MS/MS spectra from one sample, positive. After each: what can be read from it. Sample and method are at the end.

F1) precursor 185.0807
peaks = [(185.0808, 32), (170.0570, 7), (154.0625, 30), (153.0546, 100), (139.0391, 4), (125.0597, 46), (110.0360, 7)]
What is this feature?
[M+H]+ of 3,4,5-Trimethoxyphenol (C9H12O4); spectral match. COc1cc(O)cc(OC)c1OC. Class: Benzenoids > Phenols. Eluted at 117 s.

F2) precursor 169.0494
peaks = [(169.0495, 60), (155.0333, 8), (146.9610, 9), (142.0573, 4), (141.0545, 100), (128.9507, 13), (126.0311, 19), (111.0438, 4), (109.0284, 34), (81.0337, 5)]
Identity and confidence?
Ion C8H9O4+, likely [M+H]+ of C8H8O4; structure open. Eluted at 118 s.
Chance of each structure for C8H8O4 [M+H]+: 2,6-Dimethoxyquinone, COC1=CC(=O)C=C(OC)C1=O: 0.30; 2,5-Dimethoxy-1,4-benzoquinone, COC1=CC(=O)C(OC)=CC1=O: 0.17; 4,5-dimethoxycyclohexa-3,5-diene-1,2-dione, COC1=CC(=O)C(=O)C=C1OC: 0.09; 3,5-dimethoxycyclohexa-3,5-diene-1,2-dione, COC1=CC(=O)C(=O)C(OC)=C1: 0.05; other: 0.39

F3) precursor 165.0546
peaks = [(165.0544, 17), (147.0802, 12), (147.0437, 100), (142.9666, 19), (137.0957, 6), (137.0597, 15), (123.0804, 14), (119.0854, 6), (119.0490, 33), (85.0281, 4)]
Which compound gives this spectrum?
Ion formula C9H9O3+; adduct and structure open. Eluted at 120 s.

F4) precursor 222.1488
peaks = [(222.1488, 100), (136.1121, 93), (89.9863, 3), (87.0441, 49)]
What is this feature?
Ion formula C13H20NO2+; adduct and structure open. Eluted at 121 s.

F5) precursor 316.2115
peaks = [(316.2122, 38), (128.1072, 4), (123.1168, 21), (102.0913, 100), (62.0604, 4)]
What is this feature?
Ion C16H30NO5+, likely [M+H]+ of C16H29NO5; structure open. Likely class: Fatty Acyls. Eluted at 123 s.
Chance of each structure for C16H29NO5 [M+H]+: COC(=O)CCC(=O)OCCN1C(C)(C)CC(O)CC1(C)C: 0.11; CC1(C)CC(OC(=O)CCCC(=O)O)CC(C)(C)N1CCO (in silico): 0.03; COC(=O)CCC(=O)OC1CC(C)(C)N(CCO)C(C)(C)C1 (in silico): 0.03; other: 0.83

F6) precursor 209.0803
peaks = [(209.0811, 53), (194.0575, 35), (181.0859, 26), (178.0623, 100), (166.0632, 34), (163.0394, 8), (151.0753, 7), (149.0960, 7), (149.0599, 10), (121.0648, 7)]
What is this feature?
Ion formula C11H13O4+; adduct and structure open. Eluted at 124 s.

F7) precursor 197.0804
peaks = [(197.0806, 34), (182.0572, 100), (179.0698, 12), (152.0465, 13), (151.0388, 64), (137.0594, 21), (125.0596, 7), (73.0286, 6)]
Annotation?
Ion formula C10H13O4+; adduct and structure open. Eluted at 125 s.

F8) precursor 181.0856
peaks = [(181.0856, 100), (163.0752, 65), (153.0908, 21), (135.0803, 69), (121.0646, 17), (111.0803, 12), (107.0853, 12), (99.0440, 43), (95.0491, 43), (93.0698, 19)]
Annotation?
Ion formula C10H13O3+; adduct and structure open. May be an in-source fragment of F6. Eluted at 126 s.

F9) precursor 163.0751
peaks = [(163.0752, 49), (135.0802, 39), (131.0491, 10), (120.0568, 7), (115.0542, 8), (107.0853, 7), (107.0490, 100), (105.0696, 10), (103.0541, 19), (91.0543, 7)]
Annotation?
Ion formula C10H11O2+; adduct and structure open. Possibly formed in the source. Eluted at 129 s.

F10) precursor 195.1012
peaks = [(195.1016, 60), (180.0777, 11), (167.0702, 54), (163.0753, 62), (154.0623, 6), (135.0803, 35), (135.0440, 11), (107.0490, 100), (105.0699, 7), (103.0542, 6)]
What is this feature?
Ion C11H15O3+, likely [M+H]+ of C11H14O3; structure open. Eluted at 129 s.
Chance of each structure for C11H14O3 [M+H]+: 2,6-Dimethoxy-4-(1-propenyl)phenol, CC=Cc1cc(OC)c(O)c(OC)c1: 0.46; COc1cc2c(c(OC)c1O)CCC2: 0.07; 2,4-dimethoxy-6-[(E)-prop-1-enyl]phenol, CC=Cc1cc(OC)cc(OC)c1O: 0.03; other: 0.44

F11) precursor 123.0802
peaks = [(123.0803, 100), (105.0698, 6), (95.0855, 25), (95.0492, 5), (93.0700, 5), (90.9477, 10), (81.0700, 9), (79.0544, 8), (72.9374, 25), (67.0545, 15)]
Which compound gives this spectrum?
Ion formula C8H11O+; adduct and structure open. Possibly formed in the source. Eluted at 129 s.

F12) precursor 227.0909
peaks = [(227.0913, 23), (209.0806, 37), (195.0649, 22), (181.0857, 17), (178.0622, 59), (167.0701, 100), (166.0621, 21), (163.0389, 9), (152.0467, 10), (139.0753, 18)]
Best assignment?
Ion formula C11H15O5+; adduct and structure open. Eluted at 131 s.

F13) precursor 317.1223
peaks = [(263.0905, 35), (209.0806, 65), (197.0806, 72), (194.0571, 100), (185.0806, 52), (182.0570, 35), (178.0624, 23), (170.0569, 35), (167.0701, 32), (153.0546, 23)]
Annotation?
Ion C14H21O8+, likely [M+H]+ of C14H20O8; structure open. Eluted at 131 s.

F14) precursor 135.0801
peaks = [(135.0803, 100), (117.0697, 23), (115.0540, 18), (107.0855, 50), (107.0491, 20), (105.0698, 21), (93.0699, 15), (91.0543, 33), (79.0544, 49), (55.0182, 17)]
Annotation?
Ion formula C9H11O+; adduct and structure open. Eluted at 132 s.

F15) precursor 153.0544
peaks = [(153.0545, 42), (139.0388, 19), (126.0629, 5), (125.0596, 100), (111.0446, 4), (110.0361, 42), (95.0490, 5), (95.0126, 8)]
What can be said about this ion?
Ion formula C8H9O3+; adduct and structure open. Eluted at 132 s.

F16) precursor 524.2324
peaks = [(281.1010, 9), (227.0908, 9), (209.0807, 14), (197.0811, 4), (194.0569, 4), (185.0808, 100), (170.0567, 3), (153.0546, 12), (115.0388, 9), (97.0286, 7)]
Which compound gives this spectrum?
Ion C22H38NO13+, likely [M+NH4]+ of C22H34O13; structure open. Eluted at 132 s.

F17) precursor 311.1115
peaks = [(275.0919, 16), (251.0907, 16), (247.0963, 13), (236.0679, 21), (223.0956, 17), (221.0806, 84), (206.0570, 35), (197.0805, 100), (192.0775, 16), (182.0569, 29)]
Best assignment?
Ion formula C15H19O7+; adduct and structure open. Eluted at 133 s.

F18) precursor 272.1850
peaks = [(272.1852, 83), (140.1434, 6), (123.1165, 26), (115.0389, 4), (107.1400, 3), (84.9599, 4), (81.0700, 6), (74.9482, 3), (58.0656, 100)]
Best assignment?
Ion C14H26NO4+, likely [M+H]+ of C14H25NO4; structure open. Likely class: Fatty Acyls. Eluted at 135 s.
Chance of each structure for C14H25NO4 [M+H]+: COC(=O)CCC(=O)OC1CC(C)(C)NC(C)(C)C1: 0.25; CC1(C)CC(OC(=O)CCCC(=O)O)CC(C)(C)N1: 0.23; CC(CC(=O)OC1CC(C)(C)NC(C)(C)C1)C(=O)O: 0.04; other: 0.48

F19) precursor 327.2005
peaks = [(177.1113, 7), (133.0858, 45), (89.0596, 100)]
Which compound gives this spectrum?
[M+H]+ of C14H30O8: heptaethylene glycol, OCCOCCOCCOCCOCCOCCOCCO. Likely class: Organooxygen compounds. Eluted at 135 s.
Chance of each structure for C14H30O8 [M+H]+: heptaethylene glycol, OCCOCCOCCOCCOCCOCCOCCO: 0.97; other: 0.03

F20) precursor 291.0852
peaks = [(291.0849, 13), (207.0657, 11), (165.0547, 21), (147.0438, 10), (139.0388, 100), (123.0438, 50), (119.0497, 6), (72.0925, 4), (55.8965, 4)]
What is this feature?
Level 2: epicatechin | C15H14O6 | [M+H]+ | Oc1cc(O)c2c(c1)OC(c1ccc(O)c(O)c1)C(O)C2 The isomer 3`,4,4`,5,7-Pentahydroxyflavan (Oc1cc(O)c2c(c1)OC(c1ccc(O)c(O)c1)CC2O) fits about as well. Compound class: Phenylpropanoids and polyketides / Flavonoids. Eluted at 135 s.

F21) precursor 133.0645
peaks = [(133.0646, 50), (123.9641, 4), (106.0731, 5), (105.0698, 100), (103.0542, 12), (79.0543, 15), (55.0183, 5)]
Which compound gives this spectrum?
Ion formula C9H9O+; adduct and structure open. Possibly formed in the source. Eluted at 136 s.

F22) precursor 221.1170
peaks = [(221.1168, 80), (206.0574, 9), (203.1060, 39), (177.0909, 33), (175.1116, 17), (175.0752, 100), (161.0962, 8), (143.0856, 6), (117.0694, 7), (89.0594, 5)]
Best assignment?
Ion formula C13H17O3+; adduct and structure open. Eluted at 136 s.

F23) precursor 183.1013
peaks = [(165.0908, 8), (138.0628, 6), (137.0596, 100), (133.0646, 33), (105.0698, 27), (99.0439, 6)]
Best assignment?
Ion formula C10H15O3+; adduct and structure open. Likely class: Phenols. Eluted at 137 s.

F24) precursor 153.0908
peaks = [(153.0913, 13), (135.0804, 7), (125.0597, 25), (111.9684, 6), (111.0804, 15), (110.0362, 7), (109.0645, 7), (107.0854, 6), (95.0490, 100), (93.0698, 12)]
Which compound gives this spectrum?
Ion formula C9H13O2+; adduct and structure open. Eluted at 138 s.

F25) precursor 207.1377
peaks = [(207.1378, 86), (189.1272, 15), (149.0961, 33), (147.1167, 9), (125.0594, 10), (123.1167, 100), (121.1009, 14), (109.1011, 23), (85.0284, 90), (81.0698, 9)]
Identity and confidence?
Ion formula C13H19O2+; adduct and structure open. Eluted at 138 s.

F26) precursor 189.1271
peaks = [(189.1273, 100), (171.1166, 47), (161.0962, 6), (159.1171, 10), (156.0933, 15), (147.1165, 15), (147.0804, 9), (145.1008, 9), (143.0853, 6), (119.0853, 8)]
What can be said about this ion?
Ion formula C13H17O+; adduct and structure open. Eluted at 138 s.

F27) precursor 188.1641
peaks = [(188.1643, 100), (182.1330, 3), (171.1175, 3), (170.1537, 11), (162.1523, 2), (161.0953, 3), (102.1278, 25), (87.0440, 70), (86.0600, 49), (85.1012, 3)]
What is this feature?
Ion C10H22NO2+, likely [M+H]+ of C10H21NO2; structure open. Likely class: Carboxylic acids and derivatives. Eluted at 141 s.
Chance of each structure for C10H21NO2 [M+H]+: 4-(hexylamino)butanoic acid, CCCCCCNCCCC(=O)O: 0.48; other: 0.52

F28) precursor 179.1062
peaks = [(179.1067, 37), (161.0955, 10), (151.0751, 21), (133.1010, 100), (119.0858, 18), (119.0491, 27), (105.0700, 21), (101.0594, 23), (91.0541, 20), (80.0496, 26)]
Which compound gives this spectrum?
Ion formula C11H15O2+; adduct and structure open. Eluted at 142 s.

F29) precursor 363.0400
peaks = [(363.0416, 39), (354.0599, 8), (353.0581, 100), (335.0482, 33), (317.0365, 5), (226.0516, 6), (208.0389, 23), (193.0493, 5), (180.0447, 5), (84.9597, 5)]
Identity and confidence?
Unassigned. Eluted at 142 s.

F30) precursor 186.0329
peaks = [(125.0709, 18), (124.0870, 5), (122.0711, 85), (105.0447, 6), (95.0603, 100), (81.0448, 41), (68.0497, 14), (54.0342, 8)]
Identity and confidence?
Ion formula C6H8N3O2S+; adduct and structure open. Eluted at 143 s.

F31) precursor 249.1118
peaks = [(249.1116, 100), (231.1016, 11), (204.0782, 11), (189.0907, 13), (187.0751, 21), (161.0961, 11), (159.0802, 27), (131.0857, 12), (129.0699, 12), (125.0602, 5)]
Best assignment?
Ion formula C14H17O4+; adduct and structure open. Eluted at 146 s.

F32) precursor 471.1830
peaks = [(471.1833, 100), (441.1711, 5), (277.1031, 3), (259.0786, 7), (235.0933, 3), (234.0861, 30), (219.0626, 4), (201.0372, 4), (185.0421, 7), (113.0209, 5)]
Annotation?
Ion C20H32NaO11+, likely [M+Na]+ of C20H32O11; structure open. Likely class: Benzene and substituted derivatives. Eluted at 151 s.
Chance of each structure for C20H32O11 [M+Na]+: COc1cc(CCCO)cc(OC)c1OC(CO)COC1OC(CO)C(O)C(O)C1O (in silico): 0.19; COc1cc(OC(CO)COC2OC(CO)C(O)C(O)C2O)c(OC)cc1CCCO: 0.13; other: 0.68

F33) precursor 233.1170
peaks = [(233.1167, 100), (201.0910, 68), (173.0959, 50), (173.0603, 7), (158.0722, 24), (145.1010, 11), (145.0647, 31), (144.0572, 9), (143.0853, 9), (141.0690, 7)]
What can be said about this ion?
Ion formula C14H17O3+; adduct and structure open. Eluted at 153 s.

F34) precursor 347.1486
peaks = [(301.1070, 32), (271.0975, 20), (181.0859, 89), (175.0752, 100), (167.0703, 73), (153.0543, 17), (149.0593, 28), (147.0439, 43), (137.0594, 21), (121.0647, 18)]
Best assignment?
Ion formula C19H23O6+; adduct and structure open. Eluted at 154 s.

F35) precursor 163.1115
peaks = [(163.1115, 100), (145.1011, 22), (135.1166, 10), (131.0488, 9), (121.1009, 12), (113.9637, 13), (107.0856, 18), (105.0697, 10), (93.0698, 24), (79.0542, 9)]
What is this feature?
Ion formula C11H15O+; adduct and structure open. Eluted at 158 s.
Chance of each structure for C11H16O2 [M+H-H2O]+: Dihydroactinidiolide, CC1(C)CCCC2(C)OC(=O)C=C12: 0.23; other: 0.77

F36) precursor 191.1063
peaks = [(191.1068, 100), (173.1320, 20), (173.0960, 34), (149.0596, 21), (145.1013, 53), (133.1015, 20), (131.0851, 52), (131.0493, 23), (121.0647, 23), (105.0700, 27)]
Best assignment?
Ion formula C12H15O2+; adduct and structure open. Eluted at 158 s.

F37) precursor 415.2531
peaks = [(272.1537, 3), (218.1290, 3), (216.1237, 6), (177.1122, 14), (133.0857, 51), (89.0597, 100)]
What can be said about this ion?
[M+H]+ of C18H38O10: Nonaethylene glycol, OCCOCCOCCOCCOCCOCCOCCOCCOCCO. Likely class: Organooxygen compounds. Eluted at 158 s.
Chance of each structure for C18H38O10 [M+H]+: Nonaethylene glycol, OCCOCCOCCOCCOCCOCCOCCOCCOCCO: 0.91; other: 0.09

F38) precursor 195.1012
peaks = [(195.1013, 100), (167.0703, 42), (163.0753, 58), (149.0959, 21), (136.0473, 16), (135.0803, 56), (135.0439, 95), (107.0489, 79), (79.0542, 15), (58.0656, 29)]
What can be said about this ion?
Ion formula C11H15O3+; adduct and structure open. Eluted at 160 s.

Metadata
Organism: Homo sapiens
Mass spectrometer: Q Exactive
This injection: time: visit 2; method: C18 reverse phase, positive mode, Q Exactive; material: stool; extract: ethanol-water (9:1); treatment: sleep restriction/sleep loss
Data set: ONR Primary - Stool
